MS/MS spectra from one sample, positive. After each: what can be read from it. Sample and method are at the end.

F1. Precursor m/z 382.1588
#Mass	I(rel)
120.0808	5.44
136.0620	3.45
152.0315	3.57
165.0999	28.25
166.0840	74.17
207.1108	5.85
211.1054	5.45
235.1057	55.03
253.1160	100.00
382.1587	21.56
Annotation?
Ion C15H25N3NaO7+, likely [M+Na]+ of C15H25N3O7; structure open. Likely class: Carboxylic acids and derivatives. Retention time: 1.8 min.
Ranked candidates for C15H25N3O7 [M+Na]+: CC(=O)NCCCCC(NC(C)=O)C(=O)NC(CCC(=O)O)C(=O)O (in silico), p=15%; something else, p=85%

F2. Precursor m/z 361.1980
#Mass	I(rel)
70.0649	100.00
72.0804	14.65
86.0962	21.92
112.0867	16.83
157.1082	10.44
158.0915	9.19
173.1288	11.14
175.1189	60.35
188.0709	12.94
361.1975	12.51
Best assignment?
Ion C17H25N6O3+, likely [M+H]+ of C17H24N6O3; structure open. Likely class: Carboxylic acids and derivatives. Retention time: 2.1 min.
Ranked candidates for C17H24N6O3 [M+H]+: N=C(N)NCCCC(N)C(=O)NC(Cc1c[nH]c2ccccc12)C(=O)O, p=19%; something else, p=81%

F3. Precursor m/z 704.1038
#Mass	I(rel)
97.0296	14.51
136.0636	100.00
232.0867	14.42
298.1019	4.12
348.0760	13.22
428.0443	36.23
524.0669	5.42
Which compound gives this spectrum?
Unknown. Retention time: 2.0 min.

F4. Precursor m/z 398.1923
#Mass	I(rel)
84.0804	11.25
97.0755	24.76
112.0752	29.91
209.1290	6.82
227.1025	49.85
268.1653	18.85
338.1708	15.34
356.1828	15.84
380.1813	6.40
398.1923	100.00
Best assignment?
Tentative composition C18H28N3O7+. Retention time: 1.7 min.

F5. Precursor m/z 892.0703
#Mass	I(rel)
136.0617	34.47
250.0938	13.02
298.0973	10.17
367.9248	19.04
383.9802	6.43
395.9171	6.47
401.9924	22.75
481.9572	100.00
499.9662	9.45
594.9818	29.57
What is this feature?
No confident match or formula. Retention time: 2.0 min.

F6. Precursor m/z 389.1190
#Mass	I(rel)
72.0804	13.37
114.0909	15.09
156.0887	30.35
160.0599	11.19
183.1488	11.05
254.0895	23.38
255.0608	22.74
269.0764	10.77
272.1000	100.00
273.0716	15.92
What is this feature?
Tentative composition C15H21N2O10+. Retention time: 2.0 min.

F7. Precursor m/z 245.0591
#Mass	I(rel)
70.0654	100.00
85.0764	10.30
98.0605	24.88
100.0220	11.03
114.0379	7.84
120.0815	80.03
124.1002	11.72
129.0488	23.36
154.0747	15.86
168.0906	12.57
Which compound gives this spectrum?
Not annotated. Retention time: 2.0 min.

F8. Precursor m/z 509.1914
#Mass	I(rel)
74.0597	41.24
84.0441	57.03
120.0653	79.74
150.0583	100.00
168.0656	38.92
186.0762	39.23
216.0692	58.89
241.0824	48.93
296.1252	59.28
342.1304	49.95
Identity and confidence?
Ion C19H33N4O10S+, likely [M+H]+ of C19H32N4O10S; structure open. Retention time: 2.2 min.

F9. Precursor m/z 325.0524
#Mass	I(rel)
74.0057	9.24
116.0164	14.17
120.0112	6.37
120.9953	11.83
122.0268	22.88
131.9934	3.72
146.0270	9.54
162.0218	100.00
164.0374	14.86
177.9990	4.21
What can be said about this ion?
[M+H]+ of N,N'-Diacetyl-L-cystine (C10H16N2O6S2); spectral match. CC(=O)NC(CSSCC(NC(C)=O)C(=O)O)C(=O)O. Retention time: 2.0 min.

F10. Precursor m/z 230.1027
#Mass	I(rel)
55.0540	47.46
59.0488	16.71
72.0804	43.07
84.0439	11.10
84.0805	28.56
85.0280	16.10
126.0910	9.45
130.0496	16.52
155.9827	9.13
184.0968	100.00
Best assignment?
Ion C10H16NO5+, likely [M+H]+ of C10H15NO5; structure open. Likely class: Carboxylic acids and derivatives. Retention time: 1.7 min.
Ranked candidates for C10H15NO5 [M+H]+: CC(C)C(C(=O)O)N1C(=O)CCC1C(=O)O (in silico), p=16%; CC(C)C(C(=O)O)N1CC(C(=O)O)CC1=O, p=5%; something else, p=79%

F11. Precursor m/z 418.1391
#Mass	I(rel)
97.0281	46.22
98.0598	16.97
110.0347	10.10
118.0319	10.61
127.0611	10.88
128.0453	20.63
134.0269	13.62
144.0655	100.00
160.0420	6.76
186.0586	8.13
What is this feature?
Ion C15H24N5O7S+, likely [M+H]+ of C15H23N5O7S; structure open. Retention time: 1.9 min.
Ranked candidates for C15H23N5O7S [M+H]+: CC(=O)NC(CCSCC1OC(n2cnc(C(N)=O)c2N)C(O)C1O)C(=O)O (in silico), p=19%; something else, p=81%

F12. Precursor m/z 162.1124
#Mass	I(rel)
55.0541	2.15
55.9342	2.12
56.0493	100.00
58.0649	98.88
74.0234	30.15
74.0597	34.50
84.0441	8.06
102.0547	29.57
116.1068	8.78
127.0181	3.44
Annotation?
Ion formula C7H16NO3+; adduct and structure open. Retention time: 1.7 min.

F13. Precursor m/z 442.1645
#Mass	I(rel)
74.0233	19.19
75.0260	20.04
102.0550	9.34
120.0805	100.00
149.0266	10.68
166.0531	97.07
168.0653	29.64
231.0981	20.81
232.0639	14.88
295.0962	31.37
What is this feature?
Ion C19H28N3O7S+, likely [M+H]+ of C19H27N3O7S; structure open. Retention time: 1.9 min.

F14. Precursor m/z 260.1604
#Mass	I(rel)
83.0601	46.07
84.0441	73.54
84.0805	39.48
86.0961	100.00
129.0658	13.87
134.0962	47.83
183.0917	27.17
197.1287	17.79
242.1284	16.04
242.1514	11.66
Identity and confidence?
Ion C11H22N3O4+, likely [M+H]+ of C11H21N3O4; structure open. Likely class: Carboxylic acids and derivatives. Retention time: 1.9 min.
Ranked candidates for C11H21N3O4 [M+H]+: Gln-Leu, CC(C)CC(NC(=O)C(N)CCC(N)=O)C(=O)O, p=54%; Gln-Ile, CCC(C)C(NC(=O)C(N)CCC(N)=O)C(=O)O, p=5%; something else, p=41%

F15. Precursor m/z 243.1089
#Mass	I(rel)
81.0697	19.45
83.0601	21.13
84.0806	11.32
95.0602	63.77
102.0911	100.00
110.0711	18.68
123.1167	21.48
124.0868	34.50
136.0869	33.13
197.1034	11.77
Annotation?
Ion formula C9H15N4O4+; adduct and structure open. Retention time: 2.4 min.

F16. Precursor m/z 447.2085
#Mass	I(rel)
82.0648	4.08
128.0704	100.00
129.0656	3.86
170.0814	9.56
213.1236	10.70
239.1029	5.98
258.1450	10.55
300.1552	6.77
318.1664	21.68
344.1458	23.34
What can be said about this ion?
Ion formula C18H31N4O9+; adduct and structure open. Another ion of the same compound would help confirm this. Retention time: 1.9 min.

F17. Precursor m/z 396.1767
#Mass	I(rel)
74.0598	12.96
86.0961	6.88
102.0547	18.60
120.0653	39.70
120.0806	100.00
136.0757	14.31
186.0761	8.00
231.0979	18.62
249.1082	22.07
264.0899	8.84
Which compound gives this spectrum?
Ion C18H26N3O7+, likely [M+H]+ of C18H25N3O7; structure open. Retention time: 2.1 min.
Ranked candidates for C18H25N3O7 [M+H]+: CC(O)C(NC(=O)CCC(NC(=O)C(N)Cc1ccccc1)C(=O)O)C(=O)O (in silico), p=12%; Phe-Glu-Thr, CC(O)C(NC(=O)C(CCC(=O)O)NC(=O)C(N)Cc1ccccc1)C(=O)O, p=3%; something else, p=85%

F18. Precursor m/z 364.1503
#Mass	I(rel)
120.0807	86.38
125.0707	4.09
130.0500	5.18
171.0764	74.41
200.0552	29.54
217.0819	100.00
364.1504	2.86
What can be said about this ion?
Ion C17H22N3O6+, likely [M+H]+ of C17H21N3O6; structure open. Retention time: 1.9 min.
Ranked candidates for C17H21N3O6 [M+H]+: COC(=O)C=CC(=O)NCC(NC(=O)C(N)Cc1ccccc1)C(=O)O, p=12%; NC(Cc1ccccc1)C(=O)NC(CN1C(=O)CCC1C(=O)O)C(=O)O (in silico), p=3%; C=C(NC(=O)C(N)Cc1ccccc1)C(=O)NC(CCC(=O)O)C(=O)O (in silico), p=3%; something else, p=82%

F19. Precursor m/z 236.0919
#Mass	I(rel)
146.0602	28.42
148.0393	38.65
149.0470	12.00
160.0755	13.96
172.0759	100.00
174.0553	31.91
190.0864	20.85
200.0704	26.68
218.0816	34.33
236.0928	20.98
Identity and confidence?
Ion C12H14NO4+, likely [M+H]+ of C12H13NO4; structure open. Retention time: 2.1 min.

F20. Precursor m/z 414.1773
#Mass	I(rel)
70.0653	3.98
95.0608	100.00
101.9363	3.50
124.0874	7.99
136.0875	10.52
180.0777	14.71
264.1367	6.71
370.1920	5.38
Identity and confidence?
Unassigned. Retention time: 2.2 min.

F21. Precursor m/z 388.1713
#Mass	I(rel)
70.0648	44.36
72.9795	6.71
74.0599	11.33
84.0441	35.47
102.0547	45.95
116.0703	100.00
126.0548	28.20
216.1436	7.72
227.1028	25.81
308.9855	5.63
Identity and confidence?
Ion C16H26N3O8+, likely [M+H]+ of C16H25N3O8; structure open. Retention time: 2.1 min.

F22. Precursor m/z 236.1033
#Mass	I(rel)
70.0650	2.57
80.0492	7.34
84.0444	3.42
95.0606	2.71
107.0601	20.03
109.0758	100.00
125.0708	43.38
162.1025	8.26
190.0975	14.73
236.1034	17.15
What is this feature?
Ion C11H14N3O3+, likely [M+H]+ of C11H13N3O3; structure open. Retention time: 2.4 min.
Ranked candidates for C11H13N3O3 [M+H]+: Cc1cnc(CN2C(=O)CCC2C(=O)O)cn1 (in silico), p=14%; Cc1nccnc1CN1C(=O)CCC1C(=O)O (in silico), p=3%; something else, p=83%

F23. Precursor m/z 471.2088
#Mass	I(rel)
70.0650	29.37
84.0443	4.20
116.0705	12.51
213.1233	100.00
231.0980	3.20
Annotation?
Ion formula C20H31N4O9+; adduct and structure open. Retention time: 1.8 min.

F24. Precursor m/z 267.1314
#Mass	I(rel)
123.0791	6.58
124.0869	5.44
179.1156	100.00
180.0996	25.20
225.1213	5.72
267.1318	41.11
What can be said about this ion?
Ion C11H20N2NaO4+, likely [M+Na]+ of C11H20N2O4; structure open. Retention time: 2.2 min.
Ranked candidates for C11H20N2O4 [M+Na]+: CC(=O)NCCCCCC(NC(C)=O)C(=O)O (in silico), p=8%; CC(=O)NC(CCCCN(C)C(C)=O)C(=O)O (in silico), p=7%; something else, p=85%

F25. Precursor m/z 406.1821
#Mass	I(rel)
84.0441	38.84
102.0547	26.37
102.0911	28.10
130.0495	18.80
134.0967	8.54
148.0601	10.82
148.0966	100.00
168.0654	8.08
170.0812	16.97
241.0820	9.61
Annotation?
Ion C16H28N3O9+, likely [M+H]+ of C16H27N3O9; structure open. Retention time: 1.8 min.

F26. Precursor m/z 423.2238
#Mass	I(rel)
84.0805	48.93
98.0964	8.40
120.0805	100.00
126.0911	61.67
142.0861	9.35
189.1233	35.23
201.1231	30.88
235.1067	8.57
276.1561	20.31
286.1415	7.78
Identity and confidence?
Ion C20H31N4O6+, likely [M+H]+ of C20H30N4O6; structure open. Retention time: 1.6 min.
Ranked candidates for C20H30N4O6 [M+H]+: CC(=O)NCCCCC(NC(=O)C(CO)NC(=O)C(N)Cc1ccccc1)C(=O)O (in silico), p=20%; something else, p=80%

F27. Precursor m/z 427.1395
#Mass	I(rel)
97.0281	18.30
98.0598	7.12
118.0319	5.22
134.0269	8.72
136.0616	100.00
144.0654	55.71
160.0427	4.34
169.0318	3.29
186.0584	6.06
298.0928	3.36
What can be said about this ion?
Ion C16H23N6O6S+, likely [M+H]+ of C16H22N6O6S; structure open. Retention time: 1.9 min.
Ranked candidates for C16H22N6O6S [M+H]+: CC(=O)NC(CCSCC1OC(n2cnc3c(N)ncnc32)C(O)C1O)C(=O)O (in silico), p=21%; something else, p=79%

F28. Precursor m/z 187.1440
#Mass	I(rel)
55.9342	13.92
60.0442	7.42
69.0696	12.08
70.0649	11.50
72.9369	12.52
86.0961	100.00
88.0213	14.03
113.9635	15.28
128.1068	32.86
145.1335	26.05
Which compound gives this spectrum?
Ion formula C9H19N2O2+; adduct and structure open. May be an in-source fragment. Retention time: 2.1 min.

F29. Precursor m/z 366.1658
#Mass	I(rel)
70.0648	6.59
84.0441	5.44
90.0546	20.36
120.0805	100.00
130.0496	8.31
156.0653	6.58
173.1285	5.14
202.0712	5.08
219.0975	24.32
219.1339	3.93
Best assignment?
Ion C17H24N3O6+, likely [M+H]+ of C17H23N3O6; structure open. Likely class: Carboxylic acids and derivatives. Retention time: 2.2 min.
Ranked candidates for C17H23N3O6 [M+H]+: CC(NC(=O)CCC(NC(=O)C(N)Cc1ccccc1)C(=O)O)C(=O)O (in silico), p=16%; something else, p=84%

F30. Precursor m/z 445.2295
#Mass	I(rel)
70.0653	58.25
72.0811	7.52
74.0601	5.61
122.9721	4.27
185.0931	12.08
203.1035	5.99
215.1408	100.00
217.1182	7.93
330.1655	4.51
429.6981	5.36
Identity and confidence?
Ion C19H33N4O8+, likely [M+H]+ of C19H32N4O8; structure open. Likely class: Polypeptides. Retention time: 2.2 min.
Ranked candidates for C19H32N4O8 [M+H]+: CC(C)C(NC(=O)C1CCCN1C(=O)C(CCC(=O)O)NC(=O)C(N)C(C)O)C(=O)O (in silico), p=16%; something else, p=84%

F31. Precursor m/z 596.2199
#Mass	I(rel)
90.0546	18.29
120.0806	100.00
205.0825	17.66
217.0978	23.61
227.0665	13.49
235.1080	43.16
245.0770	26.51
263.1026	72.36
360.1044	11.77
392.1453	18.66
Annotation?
Ion C25H34N5O12+, likely [M+H]+ of C25H33N5O12; structure open. Retention time: 2.3 min.

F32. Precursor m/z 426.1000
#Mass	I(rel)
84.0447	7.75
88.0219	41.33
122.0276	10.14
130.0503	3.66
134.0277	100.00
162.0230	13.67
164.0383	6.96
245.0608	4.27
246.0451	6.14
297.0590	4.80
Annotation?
No confident match or formula. Retention time: 1.9 min.

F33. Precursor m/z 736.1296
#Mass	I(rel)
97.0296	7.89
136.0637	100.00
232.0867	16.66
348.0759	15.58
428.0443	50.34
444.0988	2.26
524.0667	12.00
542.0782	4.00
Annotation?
No confident match or formula. Retention time: 1.8 min.

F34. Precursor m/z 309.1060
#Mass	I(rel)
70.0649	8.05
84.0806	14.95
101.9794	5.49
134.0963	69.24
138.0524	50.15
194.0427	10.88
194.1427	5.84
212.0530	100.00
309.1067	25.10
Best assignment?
Ion C12H18N2NaO6+, likely [M+Na]+ of C12H18N2O6; structure open. Retention time: 2.0 min.
Ranked candidates for C12H18N2O6 [M+Na]+: CC(=O)NC(CCC(=O)O)C(=O)N1CCCC1C(=O)O (in silico), p=21%; something else, p=79%

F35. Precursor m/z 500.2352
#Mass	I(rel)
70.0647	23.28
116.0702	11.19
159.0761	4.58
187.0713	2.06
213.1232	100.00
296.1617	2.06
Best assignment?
Ion formula C21H34N5O9+; adduct and structure open. Retention time: 1.9 min.

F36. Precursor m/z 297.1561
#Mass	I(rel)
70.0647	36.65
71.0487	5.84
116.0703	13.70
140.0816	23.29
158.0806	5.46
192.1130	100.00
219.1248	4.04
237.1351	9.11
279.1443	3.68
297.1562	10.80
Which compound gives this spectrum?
Ion C13H21N4O4+, likely [M+H]+ of C13H20N4O4; structure open. Retention time: 2.2 min.
Ranked candidates for C13H20N4O4 [M+H]+: CC(=O)NC(CCCNc1nc(C)c(O)c(C)n1)C(=O)O (in silico), p=12%; CC(=O)NC(CCCNc1nc(C)cc(CO)n1)C(=O)O (in silico), p=8%; something else, p=80%

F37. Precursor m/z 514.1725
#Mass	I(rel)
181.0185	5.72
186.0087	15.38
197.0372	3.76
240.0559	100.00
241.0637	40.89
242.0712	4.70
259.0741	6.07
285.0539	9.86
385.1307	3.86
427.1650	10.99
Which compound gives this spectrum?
Unassigned. Retention time: 1.7 min.

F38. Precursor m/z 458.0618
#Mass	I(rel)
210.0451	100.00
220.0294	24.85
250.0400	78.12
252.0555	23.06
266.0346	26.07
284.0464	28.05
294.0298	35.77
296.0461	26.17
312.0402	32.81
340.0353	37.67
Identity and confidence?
No annotation. Retention time: 1.8 min.

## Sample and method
Sample origin: Amycolatopsis japonicum
Acquired on: Orbitrap ID-X
Preparation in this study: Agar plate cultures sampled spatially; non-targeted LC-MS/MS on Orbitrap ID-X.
This injection: setting: agar plate
Title: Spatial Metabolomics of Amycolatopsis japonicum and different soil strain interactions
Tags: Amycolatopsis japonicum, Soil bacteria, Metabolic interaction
